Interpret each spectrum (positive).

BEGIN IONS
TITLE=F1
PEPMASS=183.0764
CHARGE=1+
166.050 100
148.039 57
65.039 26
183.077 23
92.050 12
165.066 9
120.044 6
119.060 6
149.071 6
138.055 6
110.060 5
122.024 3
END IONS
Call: C8H11N2O3+; most likely C8H10N2O3 as [M+H]+. No structure assigned. RT = 1.7 min CE 53.

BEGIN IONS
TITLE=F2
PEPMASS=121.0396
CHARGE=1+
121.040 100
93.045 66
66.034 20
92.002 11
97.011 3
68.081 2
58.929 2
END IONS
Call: Fragment formulas: 93.045 C5H5N2+, 66.034 C4H4N+. Ion formula C6H5N2O+; adduct and structure open. RT = 1.7 min CE 53.

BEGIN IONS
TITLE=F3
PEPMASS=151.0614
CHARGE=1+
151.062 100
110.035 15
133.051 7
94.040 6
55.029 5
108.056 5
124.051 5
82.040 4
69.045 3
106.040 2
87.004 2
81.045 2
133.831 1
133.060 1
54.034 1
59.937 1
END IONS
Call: Fragment formulas: 133.051 C6H5N4+, 124.051 C5H6N3O+, 110.035 C4H4N3O+, 108.056 C5H6N3+, 94.040 C4H4N3+, 55.029 C2H3N2+. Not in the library, but it fragments like Hypoxanthine (O=c1[nH]cnc2[nH]cnc12) offset by +14.0157 = +CH2. (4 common, 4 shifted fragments) That gives C6H6N4O ([M+H]+). The formula is firmer than the structure. RT = 1.8 min CE 53.

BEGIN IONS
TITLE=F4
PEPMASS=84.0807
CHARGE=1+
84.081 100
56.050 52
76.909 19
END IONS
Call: Ion formula C5H10N+; adduct and structure open. RT = 1.8 min CE 53.

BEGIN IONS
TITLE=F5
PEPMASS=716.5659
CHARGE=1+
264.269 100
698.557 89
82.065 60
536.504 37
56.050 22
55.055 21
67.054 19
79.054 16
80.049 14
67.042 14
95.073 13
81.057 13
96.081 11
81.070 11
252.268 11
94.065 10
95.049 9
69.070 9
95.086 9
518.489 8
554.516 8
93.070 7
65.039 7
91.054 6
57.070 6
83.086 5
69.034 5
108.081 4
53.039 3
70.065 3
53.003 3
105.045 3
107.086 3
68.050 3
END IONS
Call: C40H78NO9+; most likely C40H77NO9 as [M+H]+. No structure assigned. Likely class: Sphingolipids. RT = 1.8 min CE 53.

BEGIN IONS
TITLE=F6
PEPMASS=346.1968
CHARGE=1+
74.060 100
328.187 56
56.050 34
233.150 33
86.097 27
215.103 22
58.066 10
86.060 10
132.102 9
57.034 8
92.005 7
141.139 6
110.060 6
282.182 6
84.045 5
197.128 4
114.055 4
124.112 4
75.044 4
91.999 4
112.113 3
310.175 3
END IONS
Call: Peaks explained: 328.187 C15H26N3O5+, 74.060 C3H8NO+, 56.050 C3H6N+. C15H28N3O6+; most likely C15H27N3O6 as [M+H]+. No structure assigned. Likely class: Carboxylic acids and derivatives. RT = 1.8 min CE 53.

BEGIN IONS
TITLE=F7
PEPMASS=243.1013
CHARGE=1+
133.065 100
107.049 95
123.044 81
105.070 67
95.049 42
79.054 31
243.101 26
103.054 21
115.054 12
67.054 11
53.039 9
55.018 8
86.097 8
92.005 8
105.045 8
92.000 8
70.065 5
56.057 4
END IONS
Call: Peaks explained: 133.065 C9H9O+, 123.044 C7H7O2+, 107.049 C7H7O+, 105.070 C8H9+, 95.049 C6H7O+, 79.054 C6H7+. Level 2: Equol | C15H14O3 | [M+H]+ | c1cc(O)ccc1C1COc2cc(O)ccc2C1. RT = 1.8 min CE 53.

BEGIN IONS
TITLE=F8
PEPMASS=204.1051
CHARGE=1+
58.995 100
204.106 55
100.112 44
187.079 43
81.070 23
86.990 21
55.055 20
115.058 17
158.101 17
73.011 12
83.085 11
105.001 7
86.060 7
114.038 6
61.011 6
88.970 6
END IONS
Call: Ion formula C9H18NO2S+; adduct and structure open. Likely class: Carboxylic acids and derivatives. RT = 1.8 min CE 53.

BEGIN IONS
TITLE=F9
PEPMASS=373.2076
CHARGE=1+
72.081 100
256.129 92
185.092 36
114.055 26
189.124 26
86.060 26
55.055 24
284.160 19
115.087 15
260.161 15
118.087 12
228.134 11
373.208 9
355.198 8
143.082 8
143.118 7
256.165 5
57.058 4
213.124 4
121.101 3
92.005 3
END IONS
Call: C16H29N4O6+; most likely C16H28N4O6 as [M+H]+. No structure assigned. RT = 1.9 min CE 53.
Ranked candidates for C16H28N4O6 [M+H]+: CC(=O)NC(C)C(=O)NC(C)C(=O)NC(C)C(=O)NC(C(=O)O)C(C)C (in silico) 17%; CC(=O)NC(C)C(=O)NC(C)C(=O)NC(C(=O)NC(C)C(=O)O)C(C)C 4%; none of these 79%

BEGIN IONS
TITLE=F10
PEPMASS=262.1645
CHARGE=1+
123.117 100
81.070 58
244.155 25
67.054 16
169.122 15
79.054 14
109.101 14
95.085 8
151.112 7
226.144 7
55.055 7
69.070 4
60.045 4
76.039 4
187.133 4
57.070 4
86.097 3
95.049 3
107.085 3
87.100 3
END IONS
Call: C12H24NO5+; most likely C12H23NO5 as [M+H]+. No structure assigned. Likely class: Carboxylic acids and derivatives. RT = 1.9 min CE 53.

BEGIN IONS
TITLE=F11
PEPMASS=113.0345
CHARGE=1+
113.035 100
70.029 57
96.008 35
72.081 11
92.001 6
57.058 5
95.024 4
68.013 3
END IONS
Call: Fragment formulas: 96.008 C4H2NO2+, 95.024 C4H3N2O+, 70.029 C3H4NO+. Ion formula C4H5N2O2+; adduct and structure open. Likely class: Diazines. RT = 1.9 min CE 53.

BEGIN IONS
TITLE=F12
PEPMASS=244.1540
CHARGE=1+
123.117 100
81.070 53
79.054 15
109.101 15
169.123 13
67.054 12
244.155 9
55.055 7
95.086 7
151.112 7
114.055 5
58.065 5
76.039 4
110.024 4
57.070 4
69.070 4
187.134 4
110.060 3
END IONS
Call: Ion formula C12H22NO4+; adduct and structure open. Likely class: Carboxylic acids and derivatives. RT = 1.9 min CE 53.

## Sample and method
Organism: Mus musculus
Mass spectrometer: Thermo Q Exactive Orbitrap
Time: 4 h after injection
Material: duodenum intestinal content
Treatment: vehicle (saline)
Sample metadata: chromatography: HILIC; Merck SeQuant ZIC-HILIC (150 x 2.1 mm, 5 µm); sample source: Intestinal content
Data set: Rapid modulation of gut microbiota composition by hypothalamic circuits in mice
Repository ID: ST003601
